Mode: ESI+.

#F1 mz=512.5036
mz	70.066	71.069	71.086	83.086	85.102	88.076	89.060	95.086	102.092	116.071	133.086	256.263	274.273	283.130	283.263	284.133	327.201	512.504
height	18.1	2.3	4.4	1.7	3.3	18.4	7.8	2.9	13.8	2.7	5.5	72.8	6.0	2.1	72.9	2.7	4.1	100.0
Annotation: Composition C32H66NO3+; not identified further. Confidence 0.99. RT = 13.1 min.
Peak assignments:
  70.066 = C4H8N+
  71.086 = C5H11+
  85.102 = C6H13+
  88.076 = C4H10NO+
  102.092 = C5H12NO+
  256.263 = C16H34NO+
  283.263 = C18H35O2+
  512.504 = precursor

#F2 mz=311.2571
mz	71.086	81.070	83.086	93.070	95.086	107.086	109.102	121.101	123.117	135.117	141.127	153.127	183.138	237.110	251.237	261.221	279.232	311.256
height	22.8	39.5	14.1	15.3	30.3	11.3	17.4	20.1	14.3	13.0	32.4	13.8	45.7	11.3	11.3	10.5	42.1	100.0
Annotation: Level 3: related to the [M+H-H2O]+ ion of 8-hydroxy-8-(3-octyloxiran-2-yl)octanoic acid, CCCCCCCCC1OC1C(O)CCCCCCC(=O)O, with +CH2 (+14.0157 Da). Ion formula C19H35O3+. The scaffold is a hypothesis. RT = 13.8 min.
Peak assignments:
  71.086 = C5H11+
  81.070 = C6H9+
  83.086 = C6H11+
  93.070 = C7H9+
  95.086 = C7H11+
  107.086 = C8H11+
  109.102 = C8H13+
  121.101 = C9H13+
  123.117 = C9H15+
  135.117 = C10H15+
  141.127 = C9H17O+
  183.138 = C11H19O2+
  251.237 = C17H31O+
  261.221 = C18H29O+
  279.232 = C18H31O2+
  311.256 = precursor

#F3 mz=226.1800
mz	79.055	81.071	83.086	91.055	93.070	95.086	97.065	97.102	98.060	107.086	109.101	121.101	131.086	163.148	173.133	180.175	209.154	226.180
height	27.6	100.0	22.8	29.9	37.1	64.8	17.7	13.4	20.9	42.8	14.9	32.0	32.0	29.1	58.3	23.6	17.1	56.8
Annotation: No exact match. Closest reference: Brassylic acid, O=C(O)CCCCCCCCCCCC(=O)O ([M+H-H2O]+ 227.1642), shifted by -0.9840 (+HN -O). Ion formula C13H24NO2+. Reads as O replaced by NH (such as acid to amide). Treat the relationship as a lead only. RT = 14.7 min.
Peak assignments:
  79.055 = C6H7+
  81.071 = C6H9+
  83.086 = C6H11+
  91.055 = C7H7+
  93.070 = C7H9+
  95.086 = C7H11+
  97.065 = C6H9O+
  97.102 = C7H13+
  107.086 = C8H11+
  109.101 = C8H13+
  121.101 = C9H13+
  131.086 = C10H11+
  163.148 = C12H19+
  173.133 = C13H17+
  180.175 = C12H22N+
  209.154 = C13H21O2+
  226.180 = precursor

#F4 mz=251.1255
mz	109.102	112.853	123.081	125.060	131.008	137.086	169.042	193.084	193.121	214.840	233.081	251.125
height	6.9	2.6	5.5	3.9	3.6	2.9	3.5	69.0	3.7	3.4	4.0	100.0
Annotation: Composition C12H20NaO4+; not identified further. Confidence 0.96. RT = 15.1 min.
Peak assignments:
  109.102 = C8H13+
  123.081 = C8H11O+
  125.060 = C7H9O2+
  193.084 = C9H14NaO3+
  251.125 = precursor

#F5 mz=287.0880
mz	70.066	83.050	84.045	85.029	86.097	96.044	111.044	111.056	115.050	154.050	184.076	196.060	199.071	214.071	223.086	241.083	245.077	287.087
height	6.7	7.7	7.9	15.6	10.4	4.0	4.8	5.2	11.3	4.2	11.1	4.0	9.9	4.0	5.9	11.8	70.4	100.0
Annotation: Composition C11H15N2O7+; not identified further. Class: Carboxylic acids and derivatives. Confidence 0.99. RT = 15.6 min.
Peak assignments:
  70.066 = C4H8N+
  83.050 = C5H7O+
  84.045 = C4H6NO+
  85.029 = C4H5O2+
  86.097 = C5H12N+
  96.044 = C5H6NO+
  111.044 = C6H7O2+
  111.056 = C5H7N2O+
  115.050 = C4H7N2O2+
  154.050 = C7H8NO3+
  199.071 = C8H11N2O4+
  214.071 = C9H12NO5+
  241.083 = C10H13N2O5+
  245.077 = C9H13N2O6+
  287.087 = precursor

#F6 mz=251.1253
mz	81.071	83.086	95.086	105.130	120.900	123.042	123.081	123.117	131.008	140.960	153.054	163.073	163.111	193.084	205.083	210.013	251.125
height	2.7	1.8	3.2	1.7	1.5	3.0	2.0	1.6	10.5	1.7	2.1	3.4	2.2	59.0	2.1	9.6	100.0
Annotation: Composition C12H20NaO4+; not identified further. Confidence 0.96. RT = 13.6 min.
Peak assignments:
  81.071 = C6H9+
  95.086 = C7H11+
  123.042 = C5H8NaO2+
  163.073 = C8H12NaO2+
  193.084 = C9H14NaO3+
  251.125 = precursor

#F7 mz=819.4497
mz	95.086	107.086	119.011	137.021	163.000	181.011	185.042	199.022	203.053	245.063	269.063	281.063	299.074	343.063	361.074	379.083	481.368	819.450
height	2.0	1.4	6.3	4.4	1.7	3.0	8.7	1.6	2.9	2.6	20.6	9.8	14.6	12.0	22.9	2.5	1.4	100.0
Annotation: Likely formula C42H68O14 ([M+Na]+, ion C42H68NaO14+). Class: Prenol lipids. Confidence 0.99. RT = 13.3 min.
Peak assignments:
  95.086 = C7H11+
  107.086 = C8H11+
  119.011 = C5H4NaO2+
  137.021 = C5H6NaO3+
  163.000 = C6H4NaO4+
  181.011 = C6H6NaO5+
  185.042 = C6H10NaO5+
  199.022 = C6H8NaO6+
  203.053 = C6H12NaO6+
  245.063 = C8H14NaO7+
  269.063 = C10H14NaO7+
  281.063 = C11H14NaO7+
  299.074 = C11H16NaO8+
  343.063 = C12H16NaO10+
  361.074 = C12H18NaO11+
  379.083 = C21H15O7+
  819.450 = precursor
Candidates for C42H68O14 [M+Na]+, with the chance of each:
  Soyasaponin III, CC1(C)CC(O)C2(C)CCC3(C)C(=CCC4C5(C)CCC(OC6OC(C(=O)O)C(O)C(O)C6OC6OC(CO)C(O)C(O)C6O)C(C)(CO)C5CCC43C)C2C1 (0.47)
  CC1(C)CCC2(CO)C(O)CC3(C)C(=CCC4C5(C)CCC(OC6OC(C(=O)O)C(O)C(O)C6OC6OC(CO)C(O)C(O)C6O)C(C)(C)C5CCC43C)C2C1 (0.05)
  CC1(C)CCC2(C(=O)O)CCC3(C)C(CCC4C5(C)CCCC(C)(OC6OC(C(=O)O)C(O)C(O)C6OC6OC(CO)C(O)C(O)C6O)C5CCC43C)C2(C)C1 (0.04)
  not listed (0.44)

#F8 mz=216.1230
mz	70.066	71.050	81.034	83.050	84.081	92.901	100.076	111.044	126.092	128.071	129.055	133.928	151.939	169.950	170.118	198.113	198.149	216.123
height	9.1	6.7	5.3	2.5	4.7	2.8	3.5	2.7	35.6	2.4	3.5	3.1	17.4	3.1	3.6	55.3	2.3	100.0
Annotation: Composition C10H18NO4+; not identified further. Confidence 1.00. RT = 15.7 min.
Peak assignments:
  70.066 = C4H8N+
  71.050 = C4H7O+
  81.034 = C5H5O+
  83.050 = C5H7O+
  84.081 = C5H10N+
  100.076 = C5H10NO+
  111.044 = C6H7O2+
  126.092 = C7H12NO+
  128.071 = C6H10NO2+
  129.055 = C6H9O3+
  170.118 = C9H16NO2+
  198.113 = C10H16NO3+
  216.123 = precursor

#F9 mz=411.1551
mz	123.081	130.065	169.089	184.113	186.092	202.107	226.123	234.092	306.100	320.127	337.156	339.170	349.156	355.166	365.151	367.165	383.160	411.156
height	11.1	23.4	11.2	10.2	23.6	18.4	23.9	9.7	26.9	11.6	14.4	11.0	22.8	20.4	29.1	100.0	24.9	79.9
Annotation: Likely formula C22H22N2O6 ([M+H]+, ion C22H23N2O6+). Confidence 0.77. RT = 14.6 min.
Peak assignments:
  123.081 = C8H11O+
  130.065 = C9H8N+
  169.089 = C12H11N+•
  184.113 = C13H14N+
  186.092 = C12H12NO+
  202.107 = C9H16NO4+
  226.123 = C15H16NO+
  234.092 = C16H12NO+
  306.100 = C18H14N2O3+•
  337.156 = C20H21N2O3+
  349.156 = C21H21N2O3+
  355.166 = C20H23N2O4+
  365.151 = C21H21N2O4+
  367.165 = C21H23N2O4+
  383.160 = C21H23N2O5+
  411.156 = precursor
Candidates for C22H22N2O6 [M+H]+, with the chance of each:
  38 carboxylic acid, CCc1c2c(nc3ccc(O)cc13)-c1cc(C(O)(CC)C(=O)O)c(CO)c(=O)n1C2 (0.22)
  not listed (0.78)

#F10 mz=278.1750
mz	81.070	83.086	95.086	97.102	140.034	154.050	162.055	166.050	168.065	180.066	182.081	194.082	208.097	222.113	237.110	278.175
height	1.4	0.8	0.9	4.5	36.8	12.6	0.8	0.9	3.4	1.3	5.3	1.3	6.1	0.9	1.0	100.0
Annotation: Likely formula C16H23NO3 ([M+H]+, ion C16H24NO3+). Confidence 0.89. RT = 13.3 min.
Peak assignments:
  97.102 = C7H13+
  140.034 = C6H6NO3+
  154.050 = C7H8NO3+
  168.065 = C8H10NO3+
  182.081 = C9H12NO3+
  208.097 = C11H14NO3+
  278.175 = precursor
Candidates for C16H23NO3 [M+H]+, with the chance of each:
  Cordypyridone B, C=CC1(C)CC(C)CC(C)C1c1c(O)ccn(O)c1=O (0.17)
  CC1CC(C)C2c3c(ccn(O)c3=O)OC(C)C2(C)C1 (0.16)
  C=CCC1CC(C)CC(C)C1c1c(O)ccn(O)c1=O (0.12)
  Hypocrellutin A, CC1CC(C)C2c3c(ccn(O)c3=O)OC(C)(C1)C2C (0.10)
  not listed (0.45)

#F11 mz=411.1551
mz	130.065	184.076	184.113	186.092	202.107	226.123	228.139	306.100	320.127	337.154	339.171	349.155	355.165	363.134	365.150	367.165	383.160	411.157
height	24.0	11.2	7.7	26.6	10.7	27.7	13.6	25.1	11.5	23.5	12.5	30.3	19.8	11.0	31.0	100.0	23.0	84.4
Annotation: Likely formula C22H22N2O6 ([M+H]+, ion C22H23N2O6+). Confidence 0.77. RT = 14.2 min.
Peak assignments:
  130.065 = C9H8N+
  184.076 = C12H10NO+
  184.113 = C13H14N+
  186.092 = C12H12NO+
  202.107 = C9H16NO4+
  226.123 = C15H16NO+
  228.139 = C15H18NO+
  306.100 = C18H14N2O3+•
  337.154 = C20H21N2O3+
  339.171 = C20H23N2O3+
  349.155 = C21H21N2O3+
  355.165 = C20H23N2O4+
  363.134 = C21H19N2O4+
  365.150 = C21H21N2O4+
  367.165 = C21H23N2O4+
  383.160 = C21H23N2O5+
  411.157 = precursor
Candidates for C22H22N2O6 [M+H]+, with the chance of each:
  38 carboxylic acid, CCc1c2c(nc3ccc(O)cc13)-c1cc(C(O)(CC)C(=O)O)c(CO)c(=O)n1C2 (0.22)
  not listed (0.78)

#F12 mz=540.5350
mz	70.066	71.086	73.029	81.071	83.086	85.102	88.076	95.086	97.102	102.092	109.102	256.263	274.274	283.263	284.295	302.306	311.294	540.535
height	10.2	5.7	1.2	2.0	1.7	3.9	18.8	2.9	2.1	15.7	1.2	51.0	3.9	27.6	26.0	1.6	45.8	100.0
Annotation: Composition C34H70NO3+; not identified further. Confidence 0.99. RT = 13.5 min.
Peak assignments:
  70.066 = C4H8N+
  71.086 = C5H11+
  85.102 = C6H13+
  88.076 = C4H10NO+
  95.086 = C7H11+
  97.102 = C7H13+
  102.092 = C5H12NO+
  256.263 = C16H34NO+
  274.274 = C16H36NO2+
  283.263 = C18H35O2+
  284.295 = C18H38NO+
  311.294 = C20H39O2+
  540.535 = precursor

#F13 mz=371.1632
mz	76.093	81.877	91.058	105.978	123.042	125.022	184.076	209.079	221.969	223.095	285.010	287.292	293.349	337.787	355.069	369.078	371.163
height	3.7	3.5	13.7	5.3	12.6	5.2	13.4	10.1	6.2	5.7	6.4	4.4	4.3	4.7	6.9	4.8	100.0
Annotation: Unknown. RT = 14.1 min

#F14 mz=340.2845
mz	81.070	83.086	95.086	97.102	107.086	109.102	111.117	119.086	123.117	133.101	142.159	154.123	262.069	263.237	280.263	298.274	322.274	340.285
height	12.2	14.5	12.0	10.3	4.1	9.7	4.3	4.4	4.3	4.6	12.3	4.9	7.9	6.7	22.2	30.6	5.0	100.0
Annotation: Composition C20H38NO3+; not identified further. Confidence 1.00. RT = 13.4 min.
Peak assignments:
  81.070 = C6H9+
  83.086 = C6H11+
  95.086 = C7H11+
  97.102 = C7H13+
  107.086 = C8H11+
  109.102 = C8H13+
  111.117 = C8H15+
  119.086 = C9H11+
  123.117 = C9H15+
  133.101 = C10H13+
  142.159 = C9H20N+
  154.123 = C9H16NO+
  263.237 = C18H31O+
  280.263 = C18H34NO+
  298.274 = C18H36NO2+
  322.274 = C20H36NO2+
  340.285 = precursor

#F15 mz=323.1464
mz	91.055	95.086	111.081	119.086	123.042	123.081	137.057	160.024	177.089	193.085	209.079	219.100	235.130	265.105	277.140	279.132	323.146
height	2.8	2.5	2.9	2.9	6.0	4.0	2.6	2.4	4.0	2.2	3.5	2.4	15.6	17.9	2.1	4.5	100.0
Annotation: Likely formula C15H24O6 ([M+Na]+, ion C15H24NaO6+). Confidence 0.94. RT = 13.9 min.
Peak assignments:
  91.055 = C7H7+
  95.086 = C7H11+
  111.081 = C7H11O+
  119.086 = C9H11+
  123.042 = C5H8NaO2+
  123.081 = C8H11O+
  137.057 = C6H10NaO2+
  177.089 = C9H14NaO2+
  193.085 = C11H13O3+
  209.079 = C9H14NaO4+
  219.100 = C11H16NaO3+
  235.130 = C12H20NaO3+
  265.105 = C12H18NaO5+
  323.146 = precursor

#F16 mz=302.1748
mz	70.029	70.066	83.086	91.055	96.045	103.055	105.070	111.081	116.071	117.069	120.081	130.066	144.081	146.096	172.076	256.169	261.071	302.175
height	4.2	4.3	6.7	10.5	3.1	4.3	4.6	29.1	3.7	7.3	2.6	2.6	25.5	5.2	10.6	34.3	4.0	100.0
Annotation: Likely formula C18H23NO3 ([M+H]+, ion C18H24NO3+). Confidence 0.84. RT = 13.4 min.
Peak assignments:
  70.029 = C3H4NO+
  70.066 = C4H8N+
  83.086 = C6H11+
  91.055 = C7H7+
  96.045 = C5H6NO+
  103.055 = C8H7+
  105.070 = C8H9+
  111.081 = C7H11O+
  116.071 = C5H10NO2+
  117.069 = C9H9+
  120.081 = C8H10N+
  130.066 = C9H8N+
  144.081 = C10H10N+
  146.096 = C10H12N+
  172.076 = C11H10NO+
  256.169 = C17H22NO+
  302.175 = precursor

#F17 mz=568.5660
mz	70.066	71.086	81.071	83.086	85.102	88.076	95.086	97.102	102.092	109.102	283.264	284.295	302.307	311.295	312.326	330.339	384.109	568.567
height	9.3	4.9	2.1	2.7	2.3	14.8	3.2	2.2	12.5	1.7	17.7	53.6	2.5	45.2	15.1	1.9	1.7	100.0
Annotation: Composition C36H74NO3+; not identified further. Class: Fatty Acyls. Confidence 0.99. RT = 14.1 min.
Peak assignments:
  71.086 = C5H11+
  83.086 = C6H11+
  85.102 = C6H13+
  95.086 = C7H11+
  97.102 = C7H13+
  283.264 = C18H35O2+
  284.295 = C18H38NO+
  302.307 = C18H40NO2+
  311.295 = C20H39O2+
  312.326 = C20H42NO+
  568.567 = precursor

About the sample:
Sample origin: Streptomyces clavuligerus
Acquired on: Q Exactive
Genotype: wild type
Medium: SY
Extract: PBS
Study: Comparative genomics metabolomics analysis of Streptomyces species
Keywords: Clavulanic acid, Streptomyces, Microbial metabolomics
